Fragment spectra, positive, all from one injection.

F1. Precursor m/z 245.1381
m=55.0181 h=5 [C3H3O+]
m=67.0541 h=8 [C5H7+]
m=79.0542 h=16 [C6H7+]
m=81.0698 h=15 [C6H9+]
m=91.0542 h=4 [C7H7+]
m=93.0698 h=7 [C7H9+]
m=95.0490 h=10 [C6H7O+]
m=95.0854 h=46 [C7H11+]
m=97.0649 h=4
m=105.0698 h=16 [C8H9+]
m=107.0854 h=7 [C8H11+]
m=113.0596 h=7 [C6H9O2+]
m=114.0549 h=3
m=117.0701 h=6 [C9H9+]
m=123.0803 h=100 [C8H11O+]
m=125.0597 h=3
m=131.0856 h=11 [C10H11+]
m=135.0805 h=4 [C9H11O+]
m=141.0909 h=9 [C8H13O2+]
m=149.0960 h=6 [C10H13O+]
m=151.0753 h=51 [C9H11O2+]
m=159.0799 h=9 [C11H11O+]
m=169.0859 h=26 [C9H13O3+]
m=177.0907 h=27 [C11H13O2+]
m=187.0963 h=22 [C9H15O4+]
m=195.1018 h=8 [C11H15O3+]
m=213.1122 h=7 [C11H17O4+]
m=227.1275 h=33 [C12H19O4+]
Assignment: Composition C12H21O5+; not identified further. Estimated probability 1.00. tR 235 s.

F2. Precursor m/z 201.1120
m=55.0179 h=7 [C3H3O+]
m=55.0544 h=5 [C4H7+]
m=55.9346 h=6
m=67.0543 h=24 [C5H7+]
m=71.0491 h=3
m=79.0541 h=4
m=81.0699 h=3
m=93.0697 h=24 [C7H9+]
m=95.0854 h=47 [C7H11+]
m=100.1120 h=5
m=101.0232 h=13 [C4H5O3+]
m=109.1011 h=27 [C8H13+]
m=114.1278 h=27
m=119.0854 h=100 [C9H11+]
m=128.1432 h=67
m=132.9583 h=4
m=137.0960 h=91 [C9H13O+]
m=147.0802 h=10 [C10H11O+]
m=147.9631 h=4
m=153.9559 h=3
m=155.1068 h=8 [C9H15O2+]
m=155.9749 h=11
m=156.9822 h=3
m=160.1330 h=4
m=165.0911 h=9 [C10H13O2+]
m=177.9565 h=5
m=183.1013 h=5 [C10H15O3+]
m=201.1120 h=60 [C10H17O4+ (precursor)]
Assignment: Composition C10H17O4+; not identified further. Estimated probability 1.00. tR 229 s.

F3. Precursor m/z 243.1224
m=55.0181 h=10 [C3H3O+]
m=57.0337 h=7 [C3H5O+]
m=67.0542 h=4
m=79.0541 h=38 [C6H7+]
m=81.0693 h=3
m=85.0283 h=100 [C4H5O2+]
m=91.0541 h=13 [C7H7+]
m=91.0661 h=6
m=93.0699 h=36 [C7H9+]
m=95.0491 h=7 [C6H7O+]
m=97.0646 h=5 [C6H9O+]
m=103.0388 h=6 [C4H7O3+]
m=103.0540 h=4 [C8H7+]
m=107.0490 h=18 [C7H7O+]
m=111.0802 h=6 [C7H11O+]
m=119.0853 h=4 [C9H11+]
m=121.0648 h=60 [C8H9O+]
m=125.0593 h=6 [C7H9O2+]
m=139.0753 h=49 [C8H11O2+]
m=143.0704 h=9 [C7H11O3+]
m=149.0591 h=17 [C9H9O2+]
m=161.0955 h=5 [C11H13O+]
m=167.0700 h=30 [C9H11O3+]
m=185.0806 h=12 [C9H13O4+]
m=189.0921 h=3
m=191.1997 h=3
m=225.1114 h=29 [C12H17O4+]
m=243.1223 h=23 [C12H19O5+ (precursor)]
Assignment: Composition C12H19O5+; not identified further. Estimated probability 0.99. tR 231 s.

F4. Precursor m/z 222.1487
m=58.0653 h=19 [C3H8N+]
m=93.0571 h=24 [C6H7N+•]
m=94.0650 h=5 [C6H8N+]
m=106.0650 h=16 [C7H8N+]
m=107.0489 h=5 [C7H7O+]
m=107.0724 h=2
m=110.0596 h=3
m=111.0437 h=3
m=118.0411 h=7
m=118.0648 h=2
m=119.0492 h=18 [C8H7O+]
m=120.0805 h=8 [C8H10N+]
m=129.0552 h=2
m=134.0964 h=4
m=135.0441 h=13 [C8H7O2+]
m=163.0385 h=6
m=163.0750 h=2
m=176.1430 h=27 [C12H18N+]
m=178.1226 h=9 [C11H16NO+]
m=187.0962 h=5
m=204.1382 h=100 [C13H18NO+]
m=222.1484 h=88 [C13H20NO2+ (precursor)]
Assignment: Composition C13H20NO2+; not identified further. Estimated probability 1.00. tR 229 s.

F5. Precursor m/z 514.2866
m=60.0448 h=6 [C2H6NO+]
m=70.0650 h=100 [C4H8N+]
m=71.0141 h=2
m=84.9039 h=2
m=86.0963 h=32 [C5H12N+]
m=89.8709 h=3
m=134.9136 h=4
m=157.0971 h=22 [C7H13N2O2+]
m=165.1200 h=3
m=185.0923 h=13 [C8H13N2O3+]
m=217.1176 h=57 [C9H17N2O4+]
m=295.0119 h=3
m=298.1757 h=7 [C14H24N3O4+]
m=330.2025 h=5 [C15H28N3O5+]
m=514.2857 h=11 [C23H40N5O8+ (precursor)]
Assignment: Likely formula C23H39N5O8 ([M+H]+, ion C23H40N5O8+). Likely class: Polypeptides. Estimated probability 0.98. tR 222 s.

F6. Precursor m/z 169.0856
m=55.0180 h=4
m=55.0544 h=2
m=67.0542 h=15 [C5H7+]
m=79.0541 h=32 [C6H7+]
m=81.0698 h=23 [C6H9+]
m=93.0697 h=4
m=95.0492 h=3
m=95.0854 h=85 [C7H11+]
m=97.0646 h=8 [C6H9O+]
m=105.0698 h=17 [C8H9+]
m=109.0647 h=3
m=113.0595 h=3
m=123.0803 h=100 [C8H11O+]
m=125.0596 h=11 [C7H9O2+]
m=133.0645 h=2
m=143.0703 h=3
m=151.0752 h=18 [C9H11O2+]
m=169.0860 h=13 [C9H13O3+ (precursor)]
Assignment: Composition C9H13O3+; not identified further. Estimated probability 1.00. tR 234 s.

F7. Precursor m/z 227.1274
m=55.0180 h=25 [C3H3O+]
m=67.0542 h=8 [C5H7+]
m=79.0541 h=17 [C6H7+]
m=81.0698 h=20 [C6H9+]
m=93.0699 h=5 [C7H9+]
m=95.0491 h=7 [C6H7O+]
m=95.0854 h=42 [C7H11+]
m=97.0646 h=8 [C6H9O+]
m=105.0698 h=22 [C8H9+]
m=107.0493 h=4
m=107.0855 h=6 [C8H11+]
m=113.0596 h=63 [C6H9O2+]
m=117.0698 h=7 [C9H9+]
m=123.0803 h=100 [C8H11O+]
m=125.0596 h=8 [C7H9O2+]
m=131.0855 h=10 [C10H11+]
m=133.0647 h=5 [C9H9O+]
m=141.0907 h=5 [C8H13O2+]
m=149.0961 h=6 [C10H13O+]
m=151.0753 h=62 [C9H11O2+]
m=159.0803 h=7 [C11H11O+]
m=169.0857 h=26 [C9H13O3+]
m=177.0908 h=25 [C11H13O2+]
m=187.0963 h=10 [C9H15O4+]
m=191.1067 h=6 [C12H15O2+]
m=195.1018 h=5 [C11H15O3+]
m=209.1170 h=9 [C12H17O3+]
m=227.1274 h=62 [C12H19O4+ (precursor)]
Assignment: Composition C12H19O4+; not identified further. Estimated probability 1.00. tR 234 s.

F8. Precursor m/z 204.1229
m=67.0542 h=6 [C5H7+]
m=79.0541 h=12 [C6H7+]
m=81.0697 h=15 [C6H9+]
m=84.0443 h=8
m=85.0282 h=3
m=95.0854 h=38 [C7H11+]
m=96.0438 h=3
m=97.0646 h=3
m=105.0697 h=9 [C8H9+]
m=106.9973 h=2
m=123.0803 h=100 [C8H11O+]
m=125.0594 h=3
m=126.0548 h=7
m=138.0544 h=5
m=141.0907 h=15 [C8H13O2+]
m=151.0753 h=43 [C9H11O2+]
m=152.0252 h=2
m=169.0857 h=38 [C9H13O3+]
m=187.0963 h=52 [C9H15O4+]
Assignment: Composition C9H18NO4+; not identified further. Estimated probability 1.00. tR 223 s.

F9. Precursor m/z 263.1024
m=70.0650 h=21 [C4H8N+]
m=116.0705 h=58 [C5H10NO2+]
m=120.0806 h=72 [C8H10N+]
m=130.0651 h=38 [C9H8N+]
m=132.0446 h=7 [C8H6NO+]
m=156.0647 h=5 [C7H10NO3+]
m=157.0758 h=100 [C10H9N2+]
m=158.0599 h=35 [C10H8NO+]
m=175.0862 h=57 [C10H11N2O+]
m=203.0812 h=17 [C11H11N2O2+]
m=217.0975 h=10 [C12H13N2O2+]
m=221.0917 h=19 [C11H13N2O3+]
m=245.0914 h=11 [C13H13N2O3+]
m=249.7487 h=4
m=263.1021 h=7 [C13H15N2O4+ (precursor)]
Assignment: Likely formula C13H14N2O4 ([M+H]+, ion C13H15N2O4+). Estimated probability 0.71. tR 222 s.
Chance of each structure for C13H14N2O4 [M+H]+: CC(=O)N1C(C(=O)O)CC2(O)c3ccccc3NC12: 0.16; not listed: 0.84

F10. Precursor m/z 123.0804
m=53.0388 h=1
m=55.0180 h=2 [C3H3O+]
m=55.0545 h=4 [C4H7+]
m=57.0337 h=1
m=67.0542 h=28 [C5H7+]
m=79.0541 h=29 [C6H7+]
m=80.0492 h=1
m=81.0333 h=2 [C5H5O+]
m=81.0697 h=15 [C6H9+]
m=91.0541 h=1
m=93.0697 h=6 [C7H9+]
m=95.0490 h=8 [C6H7O+]
m=95.0854 h=47 [C7H11+]
m=96.0444 h=2
m=105.0447 h=1
m=105.0697 h=8 [C8H9+]
m=123.0803 h=100 [C8H11O+ (precursor)]
Assignment: Composition C8H11O+; not identified further. Estimated probability 1.00. May be an in-source fragment of F8. tR 223 s.

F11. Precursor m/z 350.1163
m=70.0651 h=8 [C4H8N+]
m=74.0058 h=2 [C2H4NS+]
m=79.0540 h=7 [C6H7+]
m=91.0541 h=3 [C7H7+ benzyl/tropylium]
m=91.0698 h=3
m=106.0650 h=100 [C7H8N+]
m=114.0008 h=10 [C4H4NOS+]
m=114.0371 h=11 [C5H8NS+]
m=118.0650 h=8 [C8H8N+]
m=146.0596 h=3 [C9H8NO+]
m=160.0426 h=15 [C6H10NO2S+]
m=164.0528 h=5 [C9H10NS+]
m=165.0661 h=3 [C8H9N2O2+]
m=174.0547 h=13 [C10H8NO2+]
m=192.0477 h=16 [C10H10NOS+]
m=350.1174 h=4 [C16H20N3O4S+ (precursor)]
Assignment: Putatively Ampicillin (C16H19N3O4S, [M+H]+): CC1(C)SC2C(NC(=O)C(N)c3ccccc3)C(=O)N2C1C(=O)O. tR 220 s.

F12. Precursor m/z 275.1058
m=56.0496 h=7 [C3H6N+]
m=61.0107 h=9 [C2H5S+]
m=70.0651 h=47 [C4H8N+]
m=104.0528 h=17 [C4H10NS+]
m=116.0705 h=100 [C5H10NO2+]
m=247.1109 h=4 [C10H19N2O3S+]
m=265.0252 h=2
m=265.2284 h=2
Assignment: Likely formula C11H18N2O4S ([M+H]+, ion C11H19N2O4S+). Estimated probability 1.00. tR 230 s.
Chance of each structure for C11H18N2O4S [M+H]+: CSCCC(NC=O)C(=O)N1CCCC1C(=O)O (in silico): 0.23; not listed: 0.77

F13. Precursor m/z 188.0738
m=55.0544 h=2 [C4H7+]
m=57.0700 h=25
m=58.9951 h=54 [C2H3S+]
m=84.0807 h=100 [C5H10N+]
m=86.0057 h=20
m=86.9898 h=34 [C3H3OS+]
m=96.0806 h=3
m=100.0214 h=6
m=101.0596 h=3
m=102.0910 h=2
m=105.0004 h=22 [C3H5O2S+]
m=111.0440 h=2
m=113.0292 h=3
m=142.0684 h=64 [C7H12NS+]
m=188.0737 h=100 [C8H14NO2S+ (precursor)]
Assignment: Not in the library, but it fragments like a known compound (CC12CCC(=O)N1C(C(=O)O)CS2) offset by -13.9793 = +H2 -O. So [M+H]+ of C8H13NO2S. The link is tentative. tR 230 s.

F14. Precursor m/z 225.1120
m=58.0654 h=5
m=60.0810 h=6
m=79.0541 h=38 [C6H7+]
m=85.0283 h=100 [C4H5O2+]
m=91.0671 h=5
m=93.0698 h=54 [C7H9+]
m=94.0733 h=11
m=95.0490 h=15 [C6H7O+]
m=105.0697 h=7 [C8H9+]
m=107.0490 h=15 [C7H7O+]
m=119.0857 h=9 [C9H11+]
m=121.0647 h=48 [C8H9O+]
m=122.0679 h=4
m=139.0754 h=22 [C8H11O2+]
m=143.0854 h=10 [C11H11+]
m=147.0805 h=13 [C10H11O+]
m=149.0596 h=17 [C9H9O2+]
m=161.0960 h=14 [C11H13O+]
m=165.0546 h=17 [C9H9O3+]
m=165.0906 h=6 [C10H13O2+]
m=166.0580 h=9
m=167.0704 h=9 [C9H11O3+]
m=171.0799 h=4 [C12H11O+]
m=179.1068 h=4 [C11H15O2+]
m=185.0807 h=8 [C9H13O4+]
m=189.0906 h=21 [C12H13O2+]
m=207.1019 h=5 [C12H15O3+]
m=225.1116 h=55 [C12H17O4+ (precursor)]
Assignment: Composition C12H17O4+; not identified further. Estimated probability 0.99. tR 231 s.

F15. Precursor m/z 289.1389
m=70.0287 h=20 [C3H4NO+]
m=74.0237 h=6 [C2H4NO2+]
m=86.0963 h=100 [C5H12N+]
m=88.0392 h=19 [C3H6NO2+]
m=92.1070 h=4
m=105.0623 h=4
m=118.9896 h=5
m=132.1021 h=27 [C6H14NO2+]
m=134.1317 h=4
m=149.0955 h=5 [C10H13O+]
m=158.0444 h=12 [C6H8NO4+]
m=177.0904 h=6 [C11H13O2+]
m=201.1233 h=12 [C9H17N2O3+]
m=243.1348 h=5
m=247.1282 h=8 [C10H19N2O5+]
Assignment: Likely formula C12H20N2O6 ([M+H]+, ion C12H21N2O6+). Likely class: Carboxylic acids and derivatives. Estimated probability 0.97. tR 230 s.

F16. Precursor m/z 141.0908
m=67.0543 h=14 [C5H7+]
m=79.0541 h=30 [C6H7+]
m=81.0698 h=72 [C6H9+]
m=93.0699 h=3
m=95.0854 h=100 [C7H11+]
m=97.0648 h=3
m=105.0698 h=14 [C8H9+]
m=116.9718 h=4
m=123.0804 h=40 [C8H11O+]
m=141.0909 h=13 [C8H13O2+ (precursor)]
Assignment: Composition C8H13O2+; not identified further. Estimated probability 1.00. tR 235 s.

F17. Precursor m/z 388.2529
m=66.0043 h=5
m=89.0595 h=100 [C4H9O2+]
m=107.8613 h=6
m=133.0857 h=53 [C6H13O3+]
m=158.1772 h=5
m=177.1119 h=22 [C8H17O4+]
m=187.2095 h=6
m=371.2274 h=44 [C16H35O9+]
Assignment: [M+NH4]+ of C16H34O9: Octaethylene glycol, OCCOCCOCCOCCOCCOCCOCCOCCO. Estimated probability 0.91. tR 233 s.
Chance of each structure for C16H34O9 [M+NH4]+: Octaethylene glycol, OCCOCCOCCOCCOCCOCCOCCOCCO: 0.91; not listed: 0.09

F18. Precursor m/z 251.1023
m=60.0445 h=12 [C2H6NO+]
m=70.0287 h=11 [C3H4NO+]
m=74.0235 h=4 [C2H4NO2+]
m=88.0392 h=44 [C3H6NO2+]
m=94.0650 h=47 [C6H8N+]
m=99.0075 h=8 [C4H3O3+]
m=104.0492 h=4 [C7H6N+]
m=116.0346 h=3 [C4H6NO3+]
m=118.0650 h=4
m=120.0443 h=20 [C7H6NO+]
m=130.0498 h=13 [C5H8NO3+]
m=132.0441 h=8 [C8H6NO+]
m=136.0757 h=6 [C8H10NO+]
m=146.0599 h=100 [C9H8NO+]
m=150.0550 h=8 [C8H8NO2+]
m=158.0446 h=25 [C6H8NO4+]
m=163.0865 h=4 [C9H11N2O+]
m=174.0548 h=46 [C10H8NO2+]
m=192.0654 h=18 [C10H10NO3+]
m=209.0921 h=4 [C10H13N2O3+]
m=233.0920 h=7 [C12H13N2O3+]
m=251.1015 h=5 [C12H15N2O4+ (precursor)]
Assignment: [M+H]+ of C12H14N2O4; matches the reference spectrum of CC(=O)NC(CC(=O)c1ccccc1N)C(=O)O. tR 238 s.

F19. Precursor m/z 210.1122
m=67.0542 h=5 [C5H7+]
m=79.0541 h=14 [C6H7+]
m=81.0698 h=3
m=95.0854 h=50 [C7H11+]
m=105.0697 h=9 [C8H9+]
m=123.0803 h=100 [C8H11O+]
m=125.0597 h=4
m=133.0648 h=3
m=151.0752 h=64 [C9H11O2+]
m=169.0858 h=31 [C9H13O3+]
m=210.1112 h=3 [C11H16NO3+ (precursor)]
Assignment: Ion formula probably C11H16NO3+. Estimated probability 0.70. tR 226 s.

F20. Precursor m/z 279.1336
m=67.0543 h=16 [C5H7+]
m=74.0235 h=19 [C2H4NO2+]
m=82.0650 h=70 [C5H8N+]
m=84.0807 h=57 [C5H10N+]
m=92.0493 h=17 [C6H6N+]
m=94.0650 h=42 [C6H8N+]
m=108.0444 h=27 [C6H6NO+]
m=110.0598 h=18 [C6H8NO+]
m=120.0806 h=33 [C8H10N+]
m=122.0601 h=63 [C7H8NO+]
m=124.0868 h=32
m=128.0701 h=21 [C6H10NO2+]
m=134.0963 h=45 [C9H12N+]
m=146.0964 h=37 [C10H12N+]
m=148.0755 h=15 [C9H10NO+]
m=148.1119 h=100 [C10H14N+]
m=149.0233 h=13 [C8H5O3+]
m=158.0962 h=15 [C11H12N+]
m=163.1229 h=14 [C10H15N2+]
m=174.0912 h=13 [C11H12NO+]
m=175.1227 h=95 [C11H15N2+]
m=191.1175 h=23 [C11H15N2O+]
m=192.1019 h=23 [C11H14NO2+]
m=204.0437 h=35
m=219.1128 h=28 [C12H15N2O2+]
m=237.1228 h=37 [C12H17N2O3+]
m=251.1385 h=15 [C13H19N2O3+]
m=279.1331 h=19 [C14H19N2O4+ (precursor)]
Assignment: Ion formula probably C14H19N2O4+. Estimated probability 0.52. tR 230 s.

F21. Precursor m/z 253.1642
m=59.0494 h=19 [C3H7O+]
m=85.9197 h=3
m=87.0442 h=4
m=89.0596 h=100 [C4H9O2+]
m=91.0640 h=4
m=99.0989 h=4
m=103.0757 h=6 [C5H11O2+]
m=107.0699 h=6 [C4H11O3+]
m=133.0859 h=32 [C6H13O3+]
m=175.9378 h=4
m=177.1123 h=9 [C8H17O4+]
m=253.1634 h=7 [C11H25O6+ (precursor)]
Assignment: Likely formula C11H24O6 ([M+H]+, ion C11H25O6+). Likely class: Organooxygen compounds. Estimated probability 0.97. tR 219 s.
Chance of each structure for C11H24O6 [M+H]+: CC(CO)OCCOCCOCCOCCO (in silico): 0.11; not listed: 0.89

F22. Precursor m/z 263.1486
m=55.0180 h=5 [C3H3O+]
m=67.0543 h=9 [C5H7+]
m=79.0541 h=11 [C6H7+]
m=81.0698 h=4 [C6H9+]
m=83.0490 h=6 [C5H7O+]
m=91.0541 h=12 [C7H7+]
m=93.0697 h=15 [C7H9+]
m=95.0489 h=21 [C6H7O+]
m=95.0854 h=10 [C7H11+]
m=105.0699 h=9 [C8H9+]
m=107.0854 h=21 [C8H11+]
m=111.0437 h=7 [C6H7O2+]
m=117.0698 h=32 [C9H9+]
m=121.1011 h=9 [C9H13+]
m=123.0803 h=23 [C8H11O+]
m=131.0855 h=43 [C10H11+]
m=133.0649 h=6 [C9H9O+]
m=135.0800 h=19 [C9H11O+]
m=149.0960 h=30 [C10H13O+]
m=151.0754 h=10 [C9H11O2+]
m=159.0804 h=36 [C11H11O+]
m=167.1065 h=4 [C10H15O2+]
m=177.0909 h=100 [C11H13O2+]
m=187.0965 h=6 [C9H15O4+]
m=195.1014 h=51 [C11H15O3+]
m=209.1160 h=13 [C12H17O3+]
m=213.1120 h=57 [C11H17O4+]
m=227.1275 h=38 [C12H19O4+]
Assignment: Likely formula C12H22O6 ([M+H]+, ion C12H23O6+). Estimated probability 0.98. tR 235 s.

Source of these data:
Species: Mus musculus
Mass spectrometer: Q Exactive
Preparation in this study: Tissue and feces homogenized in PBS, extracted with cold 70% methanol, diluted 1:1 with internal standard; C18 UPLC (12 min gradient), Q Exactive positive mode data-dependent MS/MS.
Material: blood serum
Extract: 70% methanol
Study: BAAT knockout mouse metabolome
Repository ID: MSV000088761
